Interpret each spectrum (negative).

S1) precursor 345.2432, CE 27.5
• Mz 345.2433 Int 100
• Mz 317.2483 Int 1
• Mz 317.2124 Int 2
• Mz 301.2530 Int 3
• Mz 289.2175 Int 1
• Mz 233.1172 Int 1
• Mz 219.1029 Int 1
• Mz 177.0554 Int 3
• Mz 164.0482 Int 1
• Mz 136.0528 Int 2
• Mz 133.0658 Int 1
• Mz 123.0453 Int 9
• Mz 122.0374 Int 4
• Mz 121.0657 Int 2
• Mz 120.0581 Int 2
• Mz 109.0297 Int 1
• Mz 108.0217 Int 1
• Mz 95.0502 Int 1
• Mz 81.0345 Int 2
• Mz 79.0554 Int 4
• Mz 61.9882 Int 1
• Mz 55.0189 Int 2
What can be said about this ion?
Ion C22H33O3-, likely [M-H]- of C22H34O3; structure open. Estimated probability 0.99.
Ranked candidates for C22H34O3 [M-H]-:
  17% CCCCC=CCCCCCCCCC(=O)c1cc(O)c(C)c(O)c1 (in silico)
  83% other
Assigned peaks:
  345.2433 C22H33O3- (precursor)
  317.2483 C21H33O2- loss of CO
  317.2124 C20H29O3- loss of C2H4
  301.2530 C21H33O- loss of CO2
  289.2175 C19H29O2- loss of C3H4O
  219.1029 C13H15O3-
  177.0554 C10H9O3-
  164.0482 C9H8O3-•
  136.0528 C8H8O2-•
  133.0658 C9H9O-
  123.0453 C7H7O2-
  122.0374 C7H6O2-•
  121.0657 C8H9O-
  120.0581 C8H8O-•
  109.0297 C6H5O2-
  108.0217 C6H4O2-•
  95.0502 C6H7O-
  81.0345 C5H5O-
  79.0554 C6H7-
  55.0189 C3H3O-

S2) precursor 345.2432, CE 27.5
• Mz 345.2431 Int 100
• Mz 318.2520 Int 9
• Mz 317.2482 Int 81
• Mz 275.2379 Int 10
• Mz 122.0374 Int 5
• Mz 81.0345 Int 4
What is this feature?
Ion C22H33O3-, likely [M-H]- of C22H34O3; structure open. Estimated probability 0.97.
Assigned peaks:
  345.2431 C22H33O3- (precursor)
  317.2482 C21H33O2- loss of CO
  275.2379 C19H31O- loss of C3H2O2
  81.0345 C5H5O-

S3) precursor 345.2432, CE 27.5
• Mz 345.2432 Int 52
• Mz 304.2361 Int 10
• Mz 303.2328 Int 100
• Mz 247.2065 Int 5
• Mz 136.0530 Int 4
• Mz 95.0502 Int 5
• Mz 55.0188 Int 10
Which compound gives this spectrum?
Ion C22H33O3-, likely [M-H]- of C22H34O3; structure open. Estimated probability 0.99.
Ranked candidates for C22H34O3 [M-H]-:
  21% CCCCC=CCCCCCCCc1cc(O)c(C)c(OC(C)=O)c1 (in silico)
  79% other
Assigned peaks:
  345.2432 C22H33O3- (precursor)
  303.2328 C20H31O2- loss of C2H2O
  247.2065 C17H27O- loss of C5H6O2
  95.0502 C6H7O-
  55.0188 C3H3O-

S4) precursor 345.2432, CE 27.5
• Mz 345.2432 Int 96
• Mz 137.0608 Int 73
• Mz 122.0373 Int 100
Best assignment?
Ion C22H33O3-, likely [M-H]- of C22H34O3; structure open. Estimated probability 0.77.
Ranked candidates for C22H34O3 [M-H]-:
  6% C=C(CCC1C(C)CCCC1(C)C)C(O)Cc1c(O)cc(C)cc1O
  5% CC(=CCCC1(C)Oc2cc(C)cc(O)c2CC1O)CCCC(C)C (in silico)
  89% other
Assigned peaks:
  345.2432 C22H33O3- (precursor)
  137.0608 C8H9O2-
  122.0373 C7H6O2-•

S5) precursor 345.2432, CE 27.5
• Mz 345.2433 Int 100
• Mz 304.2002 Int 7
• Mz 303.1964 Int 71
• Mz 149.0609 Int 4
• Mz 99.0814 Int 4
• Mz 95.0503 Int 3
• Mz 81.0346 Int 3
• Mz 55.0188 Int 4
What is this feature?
Ion C22H33O3-, likely [M-H]- of C22H34O3; structure open. Estimated probability 0.72.
Assigned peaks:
  345.2433 C22H33O3- (precursor)
  303.1964 C19H27O3- loss of C3H6
  149.0609 C9H9O2-
  99.0814 C6H11O-
  95.0503 C6H7O-
  81.0346 C5H5O-
  55.0188 C3H3O-

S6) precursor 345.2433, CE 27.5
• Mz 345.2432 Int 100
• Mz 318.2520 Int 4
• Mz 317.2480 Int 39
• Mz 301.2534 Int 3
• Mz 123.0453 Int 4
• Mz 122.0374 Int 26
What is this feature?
Ion C22H33O3-, likely [M-H]- of C22H34O3; structure open. Estimated probability 0.99.
Assigned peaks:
  345.2432 C22H33O3- (precursor)
  317.2480 C21H33O2- loss of CO
  301.2534 C21H33O- loss of CO2
  123.0453 C7H7O2-
  122.0374 C7H6O2-•

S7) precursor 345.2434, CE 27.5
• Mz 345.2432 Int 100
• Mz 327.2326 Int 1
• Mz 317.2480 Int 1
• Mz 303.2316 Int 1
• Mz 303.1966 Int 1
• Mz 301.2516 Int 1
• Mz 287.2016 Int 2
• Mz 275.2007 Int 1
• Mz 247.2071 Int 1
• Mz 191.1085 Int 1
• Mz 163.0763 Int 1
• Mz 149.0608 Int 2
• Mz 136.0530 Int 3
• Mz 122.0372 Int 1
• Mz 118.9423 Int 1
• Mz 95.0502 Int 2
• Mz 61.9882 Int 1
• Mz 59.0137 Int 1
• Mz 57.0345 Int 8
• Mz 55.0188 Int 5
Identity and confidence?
Ion C22H33O3-, likely [M-H]- of C22H34O3; structure open. Likely class: Phenols. Estimated probability 0.99.
Ranked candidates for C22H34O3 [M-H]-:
  7% CC(=O)CCCCC=CCCCCCCCc1cc(O)c(C)c(O)c1 (in silico)
  3% CCC1OC1CCC=CCCCCCCCc1cc(O)c(C)c(O)c1 (in silico)
  90% other
Assigned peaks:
  345.2432 C22H33O3- (precursor)
  327.2326 C22H31O2- loss of H2O
  317.2480 C21H33O2- loss of CO
  303.1966 C19H27O3- loss of C3H6
  287.2016 C19H27O2- loss of C3H6O
  247.2071 C17H27O- loss of C5H6O2
  191.1085 C12H15O2-
  163.0763 C10H11O2-
  149.0608 C9H9O2-
  136.0530 C8H8O2-•
  95.0502 C6H7O-
  59.0137 C2H3O2-
  57.0345 C3H5O-
  55.0188 C3H3O-

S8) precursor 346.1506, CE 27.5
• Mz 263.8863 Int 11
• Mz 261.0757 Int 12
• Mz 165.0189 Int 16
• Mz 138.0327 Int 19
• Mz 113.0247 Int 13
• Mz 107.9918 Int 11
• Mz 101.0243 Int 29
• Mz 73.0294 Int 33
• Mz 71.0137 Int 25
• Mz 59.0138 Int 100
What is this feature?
Best ion formula, uncertain: C15H24NO8-. Estimated probability 0.87.
Assigned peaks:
  165.0189 C8H5O4-
  138.0327 C7H6O3-•
  113.0247 C5H5O3-
  101.0243 C4H5O3-
  73.0294 C3H5O2-
  71.0137 C3H3O2-
  59.0138 C2H3O2-

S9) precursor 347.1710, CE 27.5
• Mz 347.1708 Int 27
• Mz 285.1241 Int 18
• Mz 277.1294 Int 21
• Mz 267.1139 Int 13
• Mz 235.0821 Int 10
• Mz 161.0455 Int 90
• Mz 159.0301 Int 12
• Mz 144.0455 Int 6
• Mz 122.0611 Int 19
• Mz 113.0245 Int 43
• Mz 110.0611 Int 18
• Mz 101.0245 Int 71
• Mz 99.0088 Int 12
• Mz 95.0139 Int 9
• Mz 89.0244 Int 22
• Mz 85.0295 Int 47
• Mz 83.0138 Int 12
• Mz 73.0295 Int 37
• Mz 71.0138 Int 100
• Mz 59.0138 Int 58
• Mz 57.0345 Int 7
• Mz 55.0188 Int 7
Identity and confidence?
Ion C16H27O8-, likely [M-H]- of C16H28O8; structure open. Estimated probability 0.93.
Assigned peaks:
  347.1708 C16H27O8- (precursor)
  277.1294 C12H21O7- loss of C4H6O
  235.0821 C9H15O7-
  161.0455 C6H9O5-
  159.0301 C6H7O5-
  113.0245 C5H5O3-
  101.0245 C4H5O3-
  99.0088 C4H3O3-
  95.0139 C5H3O2-
  89.0244 C3H5O3-
  85.0295 C4H5O2-
  83.0138 C4H3O2-
  73.0295 C3H5O2-
  71.0138 C3H3O2-
  59.0138 C2H3O2-
  57.0345 C3H5O-
  55.0188 C3H3O-

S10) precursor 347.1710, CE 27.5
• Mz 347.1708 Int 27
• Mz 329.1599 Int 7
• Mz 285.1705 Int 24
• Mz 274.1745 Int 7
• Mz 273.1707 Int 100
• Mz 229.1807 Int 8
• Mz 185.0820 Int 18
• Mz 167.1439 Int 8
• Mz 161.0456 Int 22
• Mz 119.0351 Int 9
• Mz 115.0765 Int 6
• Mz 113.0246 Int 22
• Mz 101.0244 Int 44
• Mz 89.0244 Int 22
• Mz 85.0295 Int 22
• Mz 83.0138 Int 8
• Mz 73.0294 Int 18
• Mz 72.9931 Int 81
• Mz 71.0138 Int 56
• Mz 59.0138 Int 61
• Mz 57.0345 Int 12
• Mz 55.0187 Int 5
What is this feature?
Ion C16H27O8-, likely [M-H]- of C16H28O8; structure open. Estimated probability 0.99.
Assigned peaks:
  347.1708 C16H27O8- (precursor)
  329.1599 C16H25O7- loss of H2O
  285.1705 C15H25O5- loss of CH2O3
  273.1707 C14H25O5- loss of C2H2O3
  229.1807 C13H25O3-
  185.0820 C9H13O4-
  167.1439 C11H19O-
  161.0456 C6H9O5-
  119.0351 C4H7O4-
  115.0765 C6H11O2-
  113.0246 C5H5O3-
  101.0244 C4H5O3-
  89.0244 C3H5O3-
  85.0295 C4H5O2-
  83.0138 C4H3O2-
  73.0294 C3H5O2-
  72.9931 C2HO3-
  71.0138 C3H3O2-
  59.0138 C2H3O2-
  57.0345 C3H5O-
  55.0187 C3H3O-

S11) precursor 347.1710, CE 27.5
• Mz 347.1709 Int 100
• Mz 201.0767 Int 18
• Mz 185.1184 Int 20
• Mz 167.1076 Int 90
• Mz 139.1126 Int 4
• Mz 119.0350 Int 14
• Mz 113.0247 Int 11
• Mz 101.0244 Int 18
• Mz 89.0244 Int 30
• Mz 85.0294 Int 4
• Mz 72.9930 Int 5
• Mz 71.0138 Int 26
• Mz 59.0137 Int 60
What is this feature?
Ion C16H27O8-, likely [M-H]- of C16H28O8; structure open. Estimated probability 0.98.
Assigned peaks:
  347.1709 C16H27O8- (precursor)
  201.0767 C9H13O5-
  185.1184 C10H17O3-
  167.1076 C10H15O2-
  139.1126 C9H15O-
  119.0350 C4H7O4-
  113.0247 C5H5O3-
  101.0244 C4H5O3-
  89.0244 C3H5O3-
  85.0294 C4H5O2-
  72.9930 C2HO3-
  71.0138 C3H3O2-
  59.0137 C2H3O2-

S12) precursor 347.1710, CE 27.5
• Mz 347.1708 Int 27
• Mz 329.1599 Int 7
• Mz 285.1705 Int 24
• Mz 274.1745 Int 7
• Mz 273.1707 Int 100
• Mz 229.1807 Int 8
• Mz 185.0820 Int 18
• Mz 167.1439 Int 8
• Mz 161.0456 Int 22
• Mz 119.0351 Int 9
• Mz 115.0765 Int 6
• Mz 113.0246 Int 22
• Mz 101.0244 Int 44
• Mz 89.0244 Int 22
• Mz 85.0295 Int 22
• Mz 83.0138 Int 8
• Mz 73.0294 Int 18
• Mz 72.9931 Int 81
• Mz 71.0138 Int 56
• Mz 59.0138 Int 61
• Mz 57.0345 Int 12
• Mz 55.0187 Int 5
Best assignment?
Ion C16H27O8-, likely [M-H]- of C16H28O8; structure open. Estimated probability 0.99.
Assigned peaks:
  347.1708 C16H27O8- (precursor)
  329.1599 C16H25O7- loss of H2O
  285.1705 C15H25O5- loss of CH2O3
  273.1707 C14H25O5- loss of C2H2O3
  229.1807 C13H25O3-
  185.0820 C9H13O4-
  167.1439 C11H19O-
  161.0456 C6H9O5-
  119.0351 C4H7O4-
  115.0765 C6H11O2-
  113.0246 C5H5O3-
  101.0244 C4H5O3-
  89.0244 C3H5O3-
  85.0295 C4H5O2-
  83.0138 C4H3O2-
  73.0294 C3H5O2-
  72.9931 C2HO3-
  71.0138 C3H3O2-
  59.0138 C2H3O2-
  57.0345 C3H5O-
  55.0187 C3H3O-

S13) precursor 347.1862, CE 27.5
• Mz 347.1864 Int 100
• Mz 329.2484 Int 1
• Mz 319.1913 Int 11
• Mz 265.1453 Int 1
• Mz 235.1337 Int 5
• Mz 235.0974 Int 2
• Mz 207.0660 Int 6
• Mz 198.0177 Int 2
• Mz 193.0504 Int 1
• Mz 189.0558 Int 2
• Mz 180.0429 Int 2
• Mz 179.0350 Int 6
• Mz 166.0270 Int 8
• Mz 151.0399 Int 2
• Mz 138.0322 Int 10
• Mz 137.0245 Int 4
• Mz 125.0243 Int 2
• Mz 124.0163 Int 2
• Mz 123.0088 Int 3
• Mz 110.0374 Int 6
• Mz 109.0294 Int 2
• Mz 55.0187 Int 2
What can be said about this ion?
Ion formula C20H27O5-; adduct and structure open. Estimated probability 1.00.
Assigned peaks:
  347.1864 C20H27O5- (precursor)
  319.1913 C19H27O4- loss of CO
  265.1453 C15H21O4- loss of C5H6O
  235.1337 C14H19O3-
  235.0974 C13H15O4-
  207.0660 C11H11O4-
  193.0504 C10H9O4-
  189.0558 C11H9O3-
  180.0429 C9H8O4-•
  179.0350 C9H7O4-
  166.0270 C8H6O4-•
  151.0399 C8H7O3-
  138.0322 C7H6O3-•
  137.0245 C7H5O3-
  125.0243 C6H5O3-
  124.0163 C6H4O3-•
  110.0374 C6H6O2-•
  109.0294 C6H5O2-
  55.0187 C3H3O-

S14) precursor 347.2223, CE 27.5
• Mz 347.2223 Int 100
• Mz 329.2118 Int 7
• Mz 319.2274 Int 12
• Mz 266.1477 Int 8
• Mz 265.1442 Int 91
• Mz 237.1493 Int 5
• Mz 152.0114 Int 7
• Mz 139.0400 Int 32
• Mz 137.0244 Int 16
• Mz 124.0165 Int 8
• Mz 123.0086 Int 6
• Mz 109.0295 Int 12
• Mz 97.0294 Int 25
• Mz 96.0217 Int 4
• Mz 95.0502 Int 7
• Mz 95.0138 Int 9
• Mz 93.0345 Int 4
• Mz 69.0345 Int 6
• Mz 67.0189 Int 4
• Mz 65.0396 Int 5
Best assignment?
Ion formula C21H31O4-; adduct and structure open. Estimated probability 0.99.
Assigned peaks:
  347.2223 C21H31O4- (precursor)
  329.2118 C21H29O3- loss of H2O
  319.2274 C20H31O3- loss of CO
  265.1442 C15H21O4- loss of C6H10
  237.1493 C14H21O3-
  139.0400 C7H7O3-
  137.0244 C7H5O3-
  109.0295 C6H5O2-
  97.0294 C5H5O2-
  95.0502 C6H7O-
  95.0138 C5H3O2-
  93.0345 C6H5O-
  69.0345 C4H5O-
  67.0189 C4H3O-
  65.0396 C5H5-

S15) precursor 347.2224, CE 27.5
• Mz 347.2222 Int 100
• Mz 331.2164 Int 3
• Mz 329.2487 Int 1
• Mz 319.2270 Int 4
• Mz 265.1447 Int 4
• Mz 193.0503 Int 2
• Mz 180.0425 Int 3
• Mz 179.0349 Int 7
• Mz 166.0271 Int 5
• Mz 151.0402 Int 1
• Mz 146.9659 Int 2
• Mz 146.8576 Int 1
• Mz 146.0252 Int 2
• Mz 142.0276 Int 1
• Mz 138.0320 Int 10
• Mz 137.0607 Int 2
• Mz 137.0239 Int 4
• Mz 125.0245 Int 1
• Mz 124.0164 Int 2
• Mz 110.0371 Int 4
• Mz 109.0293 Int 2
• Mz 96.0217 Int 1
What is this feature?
Ion formula C21H31O4-; adduct and structure open. Estimated probability 0.98.
Assigned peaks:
  347.2222 C21H31O4- (precursor)
  319.2270 C20H31O3- loss of CO
  265.1447 C15H21O4- loss of C6H10
  193.0503 C10H9O4-
  180.0425 C9H8O4-•
  179.0349 C9H7O4-
  166.0271 C8H6O4-•
  151.0402 C8H7O3-
  142.0276 C6H6O4-•
  138.0320 C7H6O3-•
  137.0607 C8H9O2-
  137.0239 C7H5O3-
  125.0245 C6H5O3-
  124.0164 C6H4O3-•
  110.0371 C6H6O2-•
  109.0293 C6H5O2-
  96.0217 C5H4O2-•

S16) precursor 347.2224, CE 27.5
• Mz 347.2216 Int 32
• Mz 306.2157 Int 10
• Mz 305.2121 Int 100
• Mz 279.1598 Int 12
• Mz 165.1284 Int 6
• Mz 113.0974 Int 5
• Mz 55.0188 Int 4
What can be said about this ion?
Ion formula C21H31O4-; adduct and structure open. Estimated probability 0.98.
Assigned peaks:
  347.2216 C21H31O4- (precursor)
  305.2121 C19H29O3- loss of C2H2O
  279.1598 C16H23O4- loss of C5H8
  165.1284 C11H17O-
  113.0974 C7H13O-
  55.0188 C3H3O-

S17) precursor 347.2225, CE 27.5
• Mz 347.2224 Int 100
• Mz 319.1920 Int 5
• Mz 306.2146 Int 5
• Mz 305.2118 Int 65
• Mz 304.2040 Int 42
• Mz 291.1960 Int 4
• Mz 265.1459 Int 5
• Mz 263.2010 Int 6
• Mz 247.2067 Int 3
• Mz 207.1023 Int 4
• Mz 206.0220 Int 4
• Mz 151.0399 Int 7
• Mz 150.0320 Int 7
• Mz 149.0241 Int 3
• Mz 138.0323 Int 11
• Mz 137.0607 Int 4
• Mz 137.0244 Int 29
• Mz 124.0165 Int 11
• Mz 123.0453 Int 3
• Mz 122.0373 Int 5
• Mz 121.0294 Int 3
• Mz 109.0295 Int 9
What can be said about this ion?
Ion formula C21H31O4-; adduct and structure open. Estimated probability 1.00.
Assigned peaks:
  347.2224 C21H31O4- (precursor)
  319.1920 C19H27O4- loss of C2H4
  305.2118 C19H29O3- loss of C2H2O
  304.2040 C19H28O3-•
  291.1960 C18H27O3- loss of C3H4O
  263.2010 C17H27O2- loss of C4H4O2
  247.2067 C17H27O-
  207.1023 C12H15O3-
  151.0399 C8H7O3-
  150.0320 C8H6O3-•
  149.0241 C8H5O3-
  138.0323 C7H6O3-•
  137.0607 C8H9O2-
  137.0244 C7H5O3-
  124.0165 C6H4O3-•
  123.0453 C7H7O2-
  121.0294 C7H5O2-
  109.0295 C6H5O2-

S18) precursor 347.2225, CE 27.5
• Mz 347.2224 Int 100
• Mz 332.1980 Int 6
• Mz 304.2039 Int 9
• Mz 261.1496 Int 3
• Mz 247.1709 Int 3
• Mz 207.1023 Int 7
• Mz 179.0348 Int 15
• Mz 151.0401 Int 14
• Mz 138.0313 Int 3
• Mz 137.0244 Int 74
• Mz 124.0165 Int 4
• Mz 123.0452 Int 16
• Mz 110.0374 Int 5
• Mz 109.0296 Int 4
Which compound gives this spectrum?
Ion formula C21H31O4-; adduct and structure open. Estimated probability 1.00.
Assigned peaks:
  347.2224 C21H31O4- (precursor)
  304.2039 C19H28O3-•
  261.1496 C16H21O3- loss of C5H10O
  247.1709 C16H23O2-
  207.1023 C12H15O3-
  179.0348 C9H7O4-
  151.0401 C8H7O3-
  137.0244 C7H5O3-
  123.0452 C7H7O2-
  109.0296 C6H5O2-

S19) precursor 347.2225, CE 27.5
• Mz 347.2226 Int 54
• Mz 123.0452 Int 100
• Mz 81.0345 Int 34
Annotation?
Ion formula C21H31O4-; adduct and structure open. Estimated probability 0.98.
Assigned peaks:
  347.2226 C21H31O4- (precursor)
  123.0452 C7H7O2-
  81.0345 C5H5O-

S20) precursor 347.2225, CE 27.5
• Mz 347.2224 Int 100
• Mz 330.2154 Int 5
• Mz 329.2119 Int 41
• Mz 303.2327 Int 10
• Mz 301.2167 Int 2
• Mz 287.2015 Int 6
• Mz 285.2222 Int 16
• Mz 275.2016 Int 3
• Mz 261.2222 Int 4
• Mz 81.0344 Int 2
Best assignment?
Ion formula C21H31O4-; adduct and structure open. Estimated probability 1.00.
Assigned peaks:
  347.2224 C21H31O4- (precursor)
  329.2119 C21H29O3- loss of H2O
  303.2327 C20H31O2- loss of CO2
  301.2167 C20H29O2- loss of CH2O2
  287.2015 C19H27O2- loss of C2H4O2
  285.2222 C20H29O- loss of CH2O3
  275.2016 C18H27O2- loss of C3H4O2
  261.2222 C18H29O- loss of C3H2O3
  81.0344 C5H5O-

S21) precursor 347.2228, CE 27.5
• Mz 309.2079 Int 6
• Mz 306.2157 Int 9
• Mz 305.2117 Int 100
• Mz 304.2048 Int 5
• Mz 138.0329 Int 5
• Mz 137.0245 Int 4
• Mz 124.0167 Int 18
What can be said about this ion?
Ion formula C21H31O4-; adduct and structure open. Estimated probability 1.00.
Assigned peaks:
  309.2079 C18H29O4- loss of C3H2
  305.2117 C19H29O3- loss of C2H2O
  137.0245 C7H5O3-
  124.0167 C6H4O3-•

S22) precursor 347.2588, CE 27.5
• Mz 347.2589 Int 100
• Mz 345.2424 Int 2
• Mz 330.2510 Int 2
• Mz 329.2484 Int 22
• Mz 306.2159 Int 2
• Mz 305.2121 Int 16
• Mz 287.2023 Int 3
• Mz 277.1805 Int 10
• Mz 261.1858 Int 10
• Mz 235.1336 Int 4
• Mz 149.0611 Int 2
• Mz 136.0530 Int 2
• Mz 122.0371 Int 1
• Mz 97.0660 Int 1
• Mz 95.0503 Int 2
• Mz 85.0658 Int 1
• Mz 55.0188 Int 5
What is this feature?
Ion C22H35O3-, likely [M-H]- of C22H36O3; structure open. Estimated probability 1.00.
Ranked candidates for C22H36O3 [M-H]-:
  12% CCCCC1OC1CCCCCCCCCc1cc(O)c(C)c(O)c1 (in silico)
  10% C=CCC(O)CCCCCCCCCCCc1cc(O)c(C)c(O)c1 (in silico)
  78% other
Assigned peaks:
  347.2589 C22H35O3- (precursor)
  329.2484 C22H33O2- loss of H2O
  305.2121 C19H29O3- loss of C3H6
  287.2023 C19H27O2- loss of C3H8O
  277.1805 C17H25O3- loss of C5H10
  261.1858 C17H25O2- loss of C5H10O
  235.1336 C14H19O3-
  149.0611 C9H9O2-
  136.0530 C8H8O2-•
  97.0660 C6H9O-
  95.0503 C6H7O-
  85.0658 C5H9O-
  55.0188 C3H3O-

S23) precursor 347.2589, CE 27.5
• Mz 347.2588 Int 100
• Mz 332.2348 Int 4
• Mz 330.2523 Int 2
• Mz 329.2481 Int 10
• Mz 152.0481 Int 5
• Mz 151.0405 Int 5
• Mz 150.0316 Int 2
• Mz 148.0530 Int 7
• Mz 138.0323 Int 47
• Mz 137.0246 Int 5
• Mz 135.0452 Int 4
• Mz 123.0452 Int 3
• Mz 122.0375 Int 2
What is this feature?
Ion C22H35O3-, likely [M-H]- of C22H36O3; structure open. Estimated probability 0.98.
Assigned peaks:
  347.2588 C22H35O3- (precursor)
  329.2481 C22H33O2- loss of H2O
  152.0481 C8H8O3-•
  151.0405 C8H7O3-
  148.0530 C9H8O2-•
  138.0323 C7H6O3-•
  137.0246 C7H5O3-
  135.0452 C8H7O2-
  123.0452 C7H7O2-

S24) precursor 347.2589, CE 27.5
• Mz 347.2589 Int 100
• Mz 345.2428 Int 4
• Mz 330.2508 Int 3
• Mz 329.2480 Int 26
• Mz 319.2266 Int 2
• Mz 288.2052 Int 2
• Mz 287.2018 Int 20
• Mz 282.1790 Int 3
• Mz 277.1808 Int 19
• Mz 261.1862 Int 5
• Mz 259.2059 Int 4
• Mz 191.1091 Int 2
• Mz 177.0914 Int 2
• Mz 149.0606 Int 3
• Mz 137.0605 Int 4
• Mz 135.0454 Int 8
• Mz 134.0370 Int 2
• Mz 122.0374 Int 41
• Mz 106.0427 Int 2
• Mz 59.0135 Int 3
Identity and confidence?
Ion C22H35O3-, likely [M-H]- of C22H36O3; structure open. Estimated probability 0.99.
Assigned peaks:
  347.2589 C22H35O3- (precursor)
  329.2480 C22H33O2- loss of H2O
  287.2018 C19H27O2- loss of C3H8O
  277.1808 C17H25O3- loss of C5H10
  261.1862 C17H25O2- loss of C5H10O
  259.2059 C18H27O- loss of C4H8O2
  177.0914 C11H13O2-
  149.0606 C9H9O2-
  137.0605 C8H9O2-
  135.0454 C8H7O2-
  122.0374 C7H6O2-•
  59.0135 C2H3O2-

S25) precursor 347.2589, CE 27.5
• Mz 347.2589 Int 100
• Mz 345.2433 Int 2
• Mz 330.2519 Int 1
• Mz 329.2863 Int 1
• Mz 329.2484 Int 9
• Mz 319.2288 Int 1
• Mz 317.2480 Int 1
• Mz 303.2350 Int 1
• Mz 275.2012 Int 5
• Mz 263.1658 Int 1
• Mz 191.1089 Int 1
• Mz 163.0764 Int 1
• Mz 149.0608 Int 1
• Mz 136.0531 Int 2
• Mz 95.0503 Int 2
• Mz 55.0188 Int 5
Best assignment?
Ion C22H35O3-, likely [M-H]- of C22H36O3; structure open. Estimated probability 1.00.
Ranked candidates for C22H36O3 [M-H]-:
  20% CCCC(O)CCC=CCCCCCCCc1cc(O)c(C)c(O)c1 (in silico)
  80% other
Assigned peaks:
  347.2589 C22H35O3- (precursor)
  329.2484 C22H33O2- loss of H2O
  319.2288 C20H31O3- loss of C2H4
  317.2480 C21H33O2- loss of CH2O
  275.2012 C18H27O2- loss of C4H8O
  263.1658 C16H23O3- loss of C6H12
  163.0764 C10H11O2-
  149.0608 C9H9O2-
  136.0531 C8H8O2-•
  95.0503 C6H7O-
  55.0188 C3H3O-

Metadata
Species named by the depositors: Ardisia japonica
MS platform: Q Exactive
Dataset: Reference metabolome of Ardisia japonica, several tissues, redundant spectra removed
